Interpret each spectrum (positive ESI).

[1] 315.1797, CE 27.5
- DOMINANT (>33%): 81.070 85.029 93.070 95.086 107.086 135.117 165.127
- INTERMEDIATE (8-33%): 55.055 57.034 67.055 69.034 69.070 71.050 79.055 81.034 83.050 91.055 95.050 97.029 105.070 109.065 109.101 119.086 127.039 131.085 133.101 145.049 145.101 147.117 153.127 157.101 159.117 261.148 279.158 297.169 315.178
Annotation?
Ion formula C16H27O6+; adduct and structure open. Estimated probability 0.99.
Peak assignments: 55.055 = C4H7+ | 57.034 = C3H5O+ | 67.055 = C5H7+ | 69.034 = C4H5O+ | 69.070 = C5H9+ | 71.050 = C4H7O+ | 79.055 = C6H7+ | 81.034 = C5H5O+ | 81.070 = C6H9+ | 83.050 = C5H7O+ | 85.029 = C4H5O2+ | 91.055 = C7H7+ | 93.070 = C7H9+ | 95.050 = C6H7O+ | 95.086 = C7H11+ | 97.029 = C5H5O2+ | 105.070 = C8H9+ | 107.086 = C8H11+ | 109.065 = C7H9O+ | 109.101 = C8H13+ | 119.086 = C9H11+ (loss of C7H16O6) | 127.039 = C6H7O3+ (loss of C10H20O3) | 131.085 = C10H11+ (loss of C6H16O6) | 133.101 = C10H13+ (loss of C6H14O6) | 135.117 = C10H15+ (loss of C6H12O6) | 145.049 = C6H9O4+ (loss of C10H18O2) | 145.101 = C11H13+ (loss of C5H14O6) | 147.117 = C11H15+ (loss of C5H12O6) | 153.127 = C10H17O+ (loss of C6H10O5) | 157.101 = C12H13+ (loss of C4H14O6) | 159.117 = C12H15+ (loss of C4H12O6) | 165.127 = C11H17O+ (loss of C5H10O5) | 261.148 = C16H21O3+ (loss of 3 H2O) | 297.169 = C16H25O5+ (loss of H2O) | 315.178 = precursor

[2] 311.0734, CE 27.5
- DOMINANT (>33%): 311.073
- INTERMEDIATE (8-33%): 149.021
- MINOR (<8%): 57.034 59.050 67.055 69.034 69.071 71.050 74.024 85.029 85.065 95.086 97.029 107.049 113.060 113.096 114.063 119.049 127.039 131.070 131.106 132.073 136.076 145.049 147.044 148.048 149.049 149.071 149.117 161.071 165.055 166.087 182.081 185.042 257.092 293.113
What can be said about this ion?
Ion C12H16NaO8+, likely [M+Na]+ of C12H16O8; structure open. Estimated probability 0.99.
Peak assignments: 57.034 = C3H5O+ | 59.050 = C3H7O+ | 67.055 = C5H7+ | 69.034 = C4H5O+ | 69.071 = C5H9+ | 71.050 = C4H7O+ | 85.029 = C4H5O2+ | 85.065 = C5H9O+ | 95.086 = C7H11+ | 97.029 = C5H5O2+ | 107.049 = C7H7O+ | 113.060 = C6H9O2+ (loss of C6H7NaO6) | 113.096 = C7H13O+ (loss of C5H3NaO7) | 119.049 = C8H7O+ (loss of C4H9NaO7) | 127.039 = C6H7O3+ (loss of C6H9NaO5) | 131.070 = C6H11O3+ (loss of C6H5NaO5) | 145.049 = C6H9O4+ (loss of C6H7NaO4) | 147.044 = C9H7O2+ (loss of C3H9NaO6) | 149.021 = C6H6NaO3+ (loss of C6H10O5) | 165.055 = C9H9O3+ (loss of C3H7NaO5) | 185.042 = C6H10NaO5+ (loss of C6H6O3) | 311.073 = precursor
Possible structures for C12H16O8 [M+Na]+ (probability): 2-(2,4-dihydroxyphenoxy)-6-(hydroxymethyl)oxane-3,4,5-triol, OCC1OC(Oc2ccc(O)cc2O)C(O)C(O)C1O 8% | 2-(2,5-dihydroxyphenoxy)-6-(hydroxymethyl)oxane-3,4,5-triol, OCC1OC(Oc2cc(O)ccc2O)C(O)C(O)C1O 5% | Glucosylisomaltol, CC(=O)c1occc1OC1OC(CO)C(O)C(O)C1O 3% | Phlorin, OCC1OC(Oc2cc(O)cc(O)c2)C(O)C(O)C1O 3% | none of these 81%

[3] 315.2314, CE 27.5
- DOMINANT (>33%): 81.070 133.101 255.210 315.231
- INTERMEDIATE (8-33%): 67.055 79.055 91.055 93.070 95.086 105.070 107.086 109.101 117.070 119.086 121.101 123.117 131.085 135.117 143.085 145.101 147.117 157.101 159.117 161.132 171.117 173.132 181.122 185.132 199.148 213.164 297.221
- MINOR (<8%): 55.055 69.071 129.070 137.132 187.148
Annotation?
Ion formula C21H31O2+; adduct and structure open. Class: Steroids and steroid derivatives. Estimated probability 1.00.
Peak assignments: 55.055 = C4H7+ | 67.055 = C5H7+ | 69.071 = C5H9+ | 79.055 = C6H7+ | 81.070 = C6H9+ | 91.055 = C7H7+ | 93.070 = C7H9+ | 95.086 = C7H11+ | 105.070 = C8H9+ | 107.086 = C8H11+ | 109.101 = C8H13+ | 117.070 = C9H9+ (loss of C12H22O2) | 119.086 = C9H11+ (loss of C12H20O2) | 121.101 = C9H13+ (loss of C12H18O2) | 123.117 = C9H15+ (loss of C12H16O2) | 129.070 = C10H9+ (loss of C11H22O2) | 131.085 = C10H11+ (loss of C11H20O2) | 133.101 = C10H13+ (loss of C11H18O2) | 135.117 = C10H15+ (loss of C11H16O2) | 137.132 = C10H17+ (loss of C11H14O2) | 143.085 = C11H11+ (loss of C10H20O2) | 145.101 = C11H13+ (loss of C10H18O2) | 147.117 = C11H15+ (loss of C10H16O2) | 157.101 = C12H13+ (loss of C9H18O2) | 159.117 = C12H15+ (loss of C9H16O2) | 161.132 = C12H17+ (loss of C9H14O2) | 171.117 = C13H15+ (loss of C8H16O2) | 173.132 = C13H17+ (loss of C8H14O2) | 181.122 = C11H17O2+ (loss of C10H14) | 185.132 = C14H17+ (loss of C7H14O2) | 187.148 = C14H19+ (loss of C7H12O2) | 199.148 = C15H19+ (loss of C6H12O2) | 213.164 = C16H21+ (loss of C5H10O2) | 255.210 = C19H27+ (loss of C2H4O2) | 297.221 = C21H29O+ (loss of H2O) | 315.231 = precursor

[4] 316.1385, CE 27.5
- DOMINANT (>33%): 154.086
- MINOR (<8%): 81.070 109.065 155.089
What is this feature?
Ion C14H22NO7+, likely [M+H]+ of C14H21NO7; structure open. Estimated probability 0.91.
Peak assignments: 154.086 = C8H12NO2+ (loss of C6H10O5)

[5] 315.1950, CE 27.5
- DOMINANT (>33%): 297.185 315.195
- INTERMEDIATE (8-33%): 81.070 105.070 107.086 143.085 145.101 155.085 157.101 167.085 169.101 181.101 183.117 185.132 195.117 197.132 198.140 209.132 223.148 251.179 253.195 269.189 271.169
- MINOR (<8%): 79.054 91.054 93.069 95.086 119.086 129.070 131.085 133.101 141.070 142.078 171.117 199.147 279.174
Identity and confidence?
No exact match. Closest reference: 11a-Hydroxy-4,4,9-trimethyl-9-vinyl-1,2,3,4,9,10,11,11a-octahydrodibenzo[c,e]oxepine-5,7-dione, C=CC1(C)C=C2C(=O)OC(=O)C3=C(CCCC3(C)C)C2(O)CC1 ([M+H]+ 317.1747), shifted by -1.9793 (+CH2 -O). 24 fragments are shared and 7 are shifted. Likely C20H26O3, observed as [M+H]+. The scaffold is a hypothesis. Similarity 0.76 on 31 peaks.
Peak assignments: 79.054 = C6H7+ | 81.070 = C6H9+ | 91.054 = C7H7+ | 93.069 = C7H9+ | 95.086 = C7H11+ | 105.070 = C8H9+ | 107.086 = C8H11+ | 119.086 = C9H11+ (loss of C11H16O3) | 129.070 = C10H9+ (loss of C10H18O3) | 131.085 = C10H11+ (loss of C10H16O3) | 141.070 = C11H9+ (loss of C9H18O3) | 143.085 = C11H11+ (loss of C9H16O3) | 145.101 = C11H13+ (loss of C9H14O3) | 155.085 = C12H11+ (loss of C8H16O3) | 157.101 = C12H13+ (loss of C8H14O3) | 167.085 = C13H11+ (loss of C7H16O3) | 169.101 = C13H13+ (loss of C7H14O3) | 171.117 = C13H15+ (loss of C7H12O3) | 181.101 = C14H13+ (loss of C6H14O3) | 183.117 = C14H15+ (loss of C6H12O3) | 195.117 = C15H15+ (loss of C5H12O3) | 209.132 = C16H17+ (loss of C4H10O3) | 251.179 = C19H23+ (loss of CH2O2 + H2O) | 253.195 = C19H25+ (loss of CH2O3) | 269.189 = C19H25O+ (loss of CH2O2) | 271.169 = C18H23O2+ (loss of C2H4O) | 279.174 = C20H23O+ (loss of 2 H2O) | 297.185 = C20H25O2+ (loss of H2O) | 315.195 = precursor

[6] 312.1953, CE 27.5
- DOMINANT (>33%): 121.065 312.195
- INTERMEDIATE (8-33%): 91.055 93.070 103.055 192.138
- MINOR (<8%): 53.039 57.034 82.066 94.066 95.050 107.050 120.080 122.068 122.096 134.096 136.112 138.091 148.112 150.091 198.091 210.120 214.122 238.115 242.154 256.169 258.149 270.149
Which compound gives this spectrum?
Ion C20H26NO2+, likely [M+H]+ of C20H25NO2; structure open. Estimated probability 0.82.
Peak assignments: 91.055 = C7H7+ | 93.070 = C7H9+ | 103.055 = C8H7+ | 121.065 = C8H9O+ (loss of C12H17NO) | 136.112 = C9H14N+ (loss of C11H12O2) | 150.091 = C9H12NO+ (loss of C11H14O) | 192.138 = C12H18NO+ (loss of C8H8O) | 270.149 = C17H20NO2+ (loss of C3H6) | 312.195 = precursor

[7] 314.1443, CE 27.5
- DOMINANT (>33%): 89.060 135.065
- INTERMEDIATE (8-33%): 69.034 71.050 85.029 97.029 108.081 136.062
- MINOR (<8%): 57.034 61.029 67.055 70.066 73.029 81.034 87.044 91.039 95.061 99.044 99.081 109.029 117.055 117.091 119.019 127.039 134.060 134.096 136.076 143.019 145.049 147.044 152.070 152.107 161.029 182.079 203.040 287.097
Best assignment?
Ion C11H24NO9+, likely [M+NH4]+ of C11H20O9; structure open. Estimated probability 0.95.
Peak assignments: 57.034 = C3H5O+ | 61.029 = C2H5O2+ | 69.034 = C4H5O+ | 71.050 = C4H7O+ | 81.034 = C5H5O+ | 85.029 = C4H5O2+ | 89.060 = C4H9O2+ | 97.029 = C5H5O2+ | 127.039 = C6H7O3+ (loss of C5H17NO6) | 135.065 = C5H11O4+ (loss of C6H13NO5) | 143.019 = C2H7O7+ (loss of C9H17NO2) | 145.049 = C6H9O4+ (loss of C5H15NO5) | 152.070 = C8H10NO2+ (loss of C3H14O7) | 152.107 = C9H14NO+ (loss of C2H10O8)

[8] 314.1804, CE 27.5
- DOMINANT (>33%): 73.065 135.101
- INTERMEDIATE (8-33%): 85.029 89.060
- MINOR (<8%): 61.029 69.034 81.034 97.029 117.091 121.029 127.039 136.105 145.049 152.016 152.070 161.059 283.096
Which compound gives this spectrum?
Ion C12H28NO8+, likely [M+NH4]+ of C12H24O8; structure open. Class: Organooxygen compounds. Estimated probability 0.99.
Peak assignments: 73.065 = C4H9O+ | 85.029 = C4H5O2+ | 89.060 = C4H9O2+ | 117.091 = C6H13O2+ (loss of C6H15NO6) | 135.101 = C6H15O3+ (loss of C6H13NO5)
Possible structures for C12H24O8 [M+NH4]+ (probability): CCOCCOCCOC1OC(CO)C(O)C(O)C1O (in silico) 18% | none of these 82%

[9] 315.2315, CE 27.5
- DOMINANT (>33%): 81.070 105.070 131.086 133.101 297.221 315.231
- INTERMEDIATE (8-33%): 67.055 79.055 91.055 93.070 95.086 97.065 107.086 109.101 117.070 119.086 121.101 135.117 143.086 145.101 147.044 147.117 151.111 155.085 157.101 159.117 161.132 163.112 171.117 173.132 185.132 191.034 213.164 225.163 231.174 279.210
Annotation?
Ion formula C21H31O2+; adduct and structure open. Class: Steroids and steroid derivatives. Estimated probability 1.00.
Peak assignments: 67.055 = C5H7+ | 79.055 = C6H7+ | 81.070 = C6H9+ | 91.055 = C7H7+ | 93.070 = C7H9+ | 95.086 = C7H11+ | 97.065 = C6H9O+ | 105.070 = C8H9+ | 107.086 = C8H11+ | 109.101 = C8H13+ | 117.070 = C9H9+ (loss of C12H22O2) | 119.086 = C9H11+ (loss of C12H20O2) | 121.101 = C9H13+ (loss of C12H18O2) | 131.086 = C10H11+ (loss of C11H20O2) | 133.101 = C10H13+ (loss of C11H18O2) | 135.117 = C10H15+ (loss of C11H16O2) | 143.086 = C11H11+ (loss of C10H20O2) | 145.101 = C11H13+ (loss of C10H18O2) | 147.044 = C9H7O2+ (loss of C12H24) | 147.117 = C11H15+ (loss of C10H16O2) | 151.111 = C10H15O+ (loss of C11H16O) | 155.085 = C12H11+ (loss of C9H20O2) | 157.101 = C12H13+ (loss of C9H18O2) | 159.117 = C12H15+ (loss of C9H16O2) | 161.132 = C12H17+ (loss of C9H14O2) | 163.112 = C11H15O+ (loss of C10H16O) | 171.117 = C13H15+ (loss of C8H16O2) | 173.132 = C13H17+ (loss of C8H14O2) | 185.132 = C14H17+ (loss of C7H14O2) | 213.164 = C16H21+ (loss of C5H10O2) | 225.163 = C17H21+ (loss of C4H10O2) | 231.174 = C16H23O+ (loss of C5H8O) | 279.210 = C21H27+ (loss of 2 H2O) | 297.221 = C21H29O+ (loss of H2O) | 315.231 = precursor
Possible structures (probability): 16-Dehydropregnenolone, CC(=O)C1=CCC2C3CC=C4CC(O)CCC4(C)C3CCC12C as [M+H]+ 17% | Alfaxalone, CC(=O)C1CCC2C3CCC4CC(O)CCC4(C)C3C(=O)CC12C as [M+H-H2O]+ 13% | 7alpha-hydroxypregnenolone, CC(=O)C1CCC2C3C(O)C=C4CC(O)CCC4(C)C3CCC12C as [M+H-H2O]+ 8% | CC(=O)C1CCC2C3CC(O)C4CC(O)CCC4(C)C3=CCC12C as [M+H-H2O]+ 3% | none of these 59%

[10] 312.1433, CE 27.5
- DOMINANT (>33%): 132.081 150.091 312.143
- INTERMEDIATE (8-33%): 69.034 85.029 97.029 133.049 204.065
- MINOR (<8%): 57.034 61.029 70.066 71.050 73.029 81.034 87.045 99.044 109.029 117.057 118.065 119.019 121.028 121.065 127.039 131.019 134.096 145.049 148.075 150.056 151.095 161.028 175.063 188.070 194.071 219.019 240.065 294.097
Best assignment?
Ion formula C15H22NO6+; adduct and structure open. Estimated probability 1.00.
Peak assignments: 61.029 = C2H5O2+ | 69.034 = C4H5O+ | 71.050 = C4H7O+ | 73.029 = C3H5O2+ | 81.034 = C5H5O+ | 85.029 = C4H5O2+ | 97.029 = C5H5O2+ | 118.065 = C8H8N+ (loss of C7H14O6) | 121.028 = C7H5O2+ (loss of C8H17NO4) | 127.039 = C6H7O3+ (loss of C9H15NO3) | 132.081 = C9H10N+ (loss of C6H12O6) | 133.049 = C5H9O4+ (loss of C10H13NO2) | 134.096 = C9H12N+ (loss of C6H10O6) | 145.049 = C6H9O4+ (loss of C9H13NO2) | 150.056 = C8H8NO2+ (loss of C7H14O4) | 150.091 = C9H12NO+ (loss of C6H10O5) | 312.143 = precursor

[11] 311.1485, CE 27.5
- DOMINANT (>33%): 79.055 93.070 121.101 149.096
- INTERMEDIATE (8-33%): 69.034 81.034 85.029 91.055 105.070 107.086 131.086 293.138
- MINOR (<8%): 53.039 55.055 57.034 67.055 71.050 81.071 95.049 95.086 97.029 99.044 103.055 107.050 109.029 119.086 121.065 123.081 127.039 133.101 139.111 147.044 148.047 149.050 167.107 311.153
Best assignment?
Ion formula C16H23O6+; adduct and structure open. Estimated probability 0.99.
Peak assignments: 53.039 = C4H5+ | 55.055 = C4H7+ | 57.034 = C3H5O+ | 67.055 = C5H7+ | 69.034 = C4H5O+ | 79.055 = C6H7+ | 81.034 = C5H5O+ | 81.071 = C6H9+ | 85.029 = C4H5O2+ | 91.055 = C7H7+ | 93.070 = C7H9+ | 95.049 = C6H7O+ | 95.086 = C7H11+ | 97.029 = C5H5O2+ | 105.070 = C8H9+ | 107.050 = C7H7O+ | 107.086 = C8H11+ | 109.029 = C6H5O2+ | 119.086 = C9H11+ (loss of C7H12O6) | 121.065 = C8H9O+ (loss of C8H14O5) | 121.101 = C9H13+ (loss of C7H10O6) | 123.081 = C8H11O+ (loss of C8H12O5) | 127.039 = C6H7O3+ (loss of C10H16O3) | 131.086 = C10H11+ (loss of C6H12O6) | 139.111 = C9H15O+ (loss of C7H8O5) | 147.044 = C9H7O2+ (loss of C7H16O4) | 149.096 = C10H13O+ (loss of C6H10O5) | 167.107 = C10H15O2+ (loss of C6H8O4) | 293.138 = C16H21O5+ (loss of H2O) | 311.153 = precursor

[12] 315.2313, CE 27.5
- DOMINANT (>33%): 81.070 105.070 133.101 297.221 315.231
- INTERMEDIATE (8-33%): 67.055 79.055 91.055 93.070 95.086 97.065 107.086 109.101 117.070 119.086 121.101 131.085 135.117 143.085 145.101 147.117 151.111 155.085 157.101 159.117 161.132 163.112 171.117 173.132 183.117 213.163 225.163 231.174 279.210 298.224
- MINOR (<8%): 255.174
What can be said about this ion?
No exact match. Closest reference: Dehydroepiandrosterone, CC12CCC3C(CC=C4CC(O)CCC43C)C1CCC2=O ([M+H]+ 289.2162), shifted by +26.0157 (+C2H2). (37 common, 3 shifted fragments) Ion C21H31O2+, neutral C21H30O2. Probably C2H2 more (two carbons and a double bond); the site is not known. The formula is firmer than the structure.
Peak assignments: 67.055 = C5H7+ | 79.055 = C6H7+ | 81.070 = C6H9+ | 91.055 = C7H7+ | 93.070 = C7H9+ | 95.086 = C7H11+ | 97.065 = C6H9O+ | 105.070 = C8H9+ | 107.086 = C8H11+ | 109.101 = C8H13+ | 117.070 = C9H9+ (loss of C12H22O2) | 119.086 = C9H11+ (loss of C12H20O2) | 121.101 = C9H13+ (loss of C12H18O2) | 131.085 = C10H11+ (loss of C11H20O2) | 133.101 = C10H13+ (loss of C11H18O2) | 135.117 = C10H15+ (loss of C11H16O2) | 143.085 = C11H11+ (loss of C10H20O2) | 145.101 = C11H13+ (loss of C10H18O2) | 147.117 = C11H15+ (loss of C10H16O2) | 155.085 = C12H11+ (loss of C9H20O2) | 157.101 = C12H13+ (loss of C9H18O2) | 159.117 = C12H15+ (loss of C9H16O2) | 161.132 = C12H17+ (loss of C9H14O2) | 163.112 = C11H15O+ (loss of C10H16O) | 171.117 = C13H15+ (loss of C8H16O2) | 173.132 = C13H17+ (loss of C8H14O2) | 183.117 = C14H15+ (loss of C7H16O2) | 213.163 = C16H21+ (loss of C5H10O2) | 225.163 = C17H21+ (loss of C4H10O2) | 231.174 = C16H23O+ (loss of C5H8O) | 255.174 = C18H23O+ (loss of C3H8O) | 279.210 = C21H27+ (loss of 2 H2O) | 297.221 = C21H29O+ (loss of H2O) | 315.231 = precursor

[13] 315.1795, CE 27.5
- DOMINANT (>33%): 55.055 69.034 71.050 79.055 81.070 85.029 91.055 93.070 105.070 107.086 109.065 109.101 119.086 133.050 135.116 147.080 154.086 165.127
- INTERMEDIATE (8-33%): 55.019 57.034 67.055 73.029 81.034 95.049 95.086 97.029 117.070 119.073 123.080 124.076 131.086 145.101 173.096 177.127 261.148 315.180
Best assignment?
Ion formula C16H27O6+; adduct and structure open. Estimated probability 0.99.
Peak assignments: 55.019 = C3H3O+ | 55.055 = C4H7+ | 57.034 = C3H5O+ | 67.055 = C5H7+ | 69.034 = C4H5O+ | 71.050 = C4H7O+ | 73.029 = C3H5O2+ | 79.055 = C6H7+ | 81.034 = C5H5O+ | 81.070 = C6H9+ | 85.029 = C4H5O2+ | 91.055 = C7H7+ | 93.070 = C7H9+ | 95.049 = C6H7O+ | 95.086 = C7H11+ | 97.029 = C5H5O2+ | 105.070 = C8H9+ | 107.086 = C8H11+ | 109.065 = C7H9O+ | 109.101 = C8H13+ | 117.070 = C9H9+ (loss of C7H18O6) | 119.086 = C9H11+ (loss of C7H16O6) | 123.080 = C8H11O+ (loss of C8H16O5) | 131.086 = C10H11+ (loss of C6H16O6) | 133.050 = C5H9O4+ (loss of C11H18O2) | 135.116 = C10H15+ (loss of C6H12O6) | 145.101 = C11H13+ (loss of C5H14O6) | 147.080 = C10H11O+ (loss of C6H16O5) | 165.127 = C11H17O+ (loss of C5H10O5) | 173.096 = C12H13O+ (loss of C4H14O5) | 177.127 = C12H17O+ (loss of C4H10O5) | 261.148 = C16H21O3+ (loss of 3 H2O) | 315.180 = precursor

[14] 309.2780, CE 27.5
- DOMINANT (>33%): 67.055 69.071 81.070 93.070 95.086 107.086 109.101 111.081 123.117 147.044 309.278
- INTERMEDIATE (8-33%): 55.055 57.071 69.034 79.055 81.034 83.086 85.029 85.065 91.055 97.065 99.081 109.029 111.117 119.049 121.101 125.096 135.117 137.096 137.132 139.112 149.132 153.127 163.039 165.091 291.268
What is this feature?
Ion formula C20H37O2+; adduct and structure open. Estimated probability 1.00.
Peak assignments: 55.055 = C4H7+ | 57.071 = C4H9+ | 67.055 = C5H7+ | 69.034 = C4H5O+ | 69.071 = C5H9+ | 79.055 = C6H7+ | 81.034 = C5H5O+ | 81.070 = C6H9+ | 83.086 = C6H11+ | 85.029 = C4H5O2+ | 85.065 = C5H9O+ | 91.055 = C7H7+ | 93.070 = C7H9+ | 95.086 = C7H11+ | 97.065 = C6H9O+ | 99.081 = C6H11O+ | 107.086 = C8H11+ | 109.101 = C8H13+ | 111.081 = C7H11O+ (loss of C13H26O) | 111.117 = C8H15+ (loss of C12H22O2) | 121.101 = C9H13+ (loss of C11H24O2) | 123.117 = C9H15+ (loss of C11H22O2) | 125.096 = C8H13O+ (loss of C12H24O) | 135.117 = C10H15+ (loss of C10H22O2) | 137.096 = C9H13O+ (loss of C11H24O) | 137.132 = C10H17+ (loss of C10H20O2) | 139.112 = C9H15O+ (loss of C11H22O) | 149.132 = C11H17+ (loss of C9H20O2) | 153.127 = C10H17O+ (loss of C10H20O) | 291.268 = C20H35O+ (loss of H2O) | 309.278 = precursor

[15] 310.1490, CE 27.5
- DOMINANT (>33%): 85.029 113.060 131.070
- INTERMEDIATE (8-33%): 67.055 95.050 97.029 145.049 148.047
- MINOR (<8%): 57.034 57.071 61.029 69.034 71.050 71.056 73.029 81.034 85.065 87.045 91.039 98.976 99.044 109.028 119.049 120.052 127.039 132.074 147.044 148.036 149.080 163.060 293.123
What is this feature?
Ion C12H24NO8+, likely [M+NH4]+ of C12H20O8; structure open. Estimated probability 0.98.
Peak assignments: 57.071 = C4H9+ | 61.029 = C2H5O2+ | 67.055 = C5H7+ | 69.034 = C4H5O+ | 71.050 = C4H7O+ | 85.029 = C4H5O2+ | 85.065 = C5H9O+ | 95.050 = C6H7O+ | 97.029 = C5H5O2+ | 113.060 = C6H9O2+ (loss of C6H15NO6) | 127.039 = C6H7O3+ (loss of C6H17NO5) | 131.070 = C6H11O3+ (loss of C6H13NO5) | 145.049 = C6H9O4+ (loss of C6H15NO4) | 147.044 = C9H7O2+ (loss of C3H17NO6) | 163.060 = C6H11O5+ (loss of C6H13NO3)

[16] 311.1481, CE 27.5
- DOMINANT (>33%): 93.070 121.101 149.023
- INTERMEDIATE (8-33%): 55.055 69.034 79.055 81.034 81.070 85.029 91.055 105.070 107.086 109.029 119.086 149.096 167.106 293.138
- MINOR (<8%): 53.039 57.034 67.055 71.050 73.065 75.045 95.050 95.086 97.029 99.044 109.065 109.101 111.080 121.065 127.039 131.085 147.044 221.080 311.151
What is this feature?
Ion formula C16H23O6+; adduct and structure open. Estimated probability 0.99.
Peak assignments: 53.039 = C4H5+ | 55.055 = C4H7+ | 67.055 = C5H7+ | 69.034 = C4H5O+ | 73.065 = C4H9O+ | 79.055 = C6H7+ | 81.034 = C5H5O+ | 81.070 = C6H9+ | 85.029 = C4H5O2+ | 91.055 = C7H7+ | 93.070 = C7H9+ | 95.050 = C6H7O+ | 95.086 = C7H11+ | 97.029 = C5H5O2+ | 105.070 = C8H9+ | 107.086 = C8H11+ | 109.029 = C6H5O2+ | 109.101 = C8H13+ | 119.086 = C9H11+ (loss of C7H12O6) | 121.101 = C9H13+ (loss of C7H10O6) | 127.039 = C6H7O3+ (loss of C10H16O3) | 131.085 = C10H11+ (loss of C6H12O6) | 149.023 = C8H5O3+ (loss of C8H18O3) | 149.096 = C10H13O+ (loss of C6H10O5) | 167.106 = C10H15O2+ (loss of C6H8O4) | 293.138 = C16H21O5+ (loss of H2O) | 311.151 = precursor

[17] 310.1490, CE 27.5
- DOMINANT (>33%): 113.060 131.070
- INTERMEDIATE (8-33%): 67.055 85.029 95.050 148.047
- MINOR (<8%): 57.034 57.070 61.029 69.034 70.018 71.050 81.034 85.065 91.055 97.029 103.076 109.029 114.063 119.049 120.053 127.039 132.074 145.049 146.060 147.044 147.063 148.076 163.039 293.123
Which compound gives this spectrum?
Ion C12H24NO8+, likely [M+NH4]+ of C12H20O8; structure open. Estimated probability 0.95.
Peak assignments: 67.055 = C5H7+ | 71.050 = C4H7O+ | 85.029 = C4H5O2+ | 85.065 = C5H9O+ | 95.050 = C6H7O+ | 97.029 = C5H5O2+ | 113.060 = C6H9O2+ (loss of C6H15NO6) | 131.070 = C6H11O3+ (loss of C6H13NO5) | 147.044 = C9H7O2+ (loss of C3H17NO6)

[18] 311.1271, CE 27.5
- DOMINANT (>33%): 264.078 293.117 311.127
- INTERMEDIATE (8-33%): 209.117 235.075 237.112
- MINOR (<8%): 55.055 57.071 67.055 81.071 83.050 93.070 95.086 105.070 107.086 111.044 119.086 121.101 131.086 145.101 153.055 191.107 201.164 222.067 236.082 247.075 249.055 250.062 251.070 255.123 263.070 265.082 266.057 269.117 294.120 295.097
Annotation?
Ion formula C19H19O4+; adduct and structure open. Estimated probability 1.00.
Peak assignments: 235.075 = C16H11O2+ (loss of C3H8O2) | 251.070 = C16H11O3+ (loss of C3H8O) | 263.070 = C17H11O3+ (loss of C2H8O) | 264.078 = C17H12O3+• | 293.117 = C19H17O3+ (loss of H2O) | 311.127 = precursor
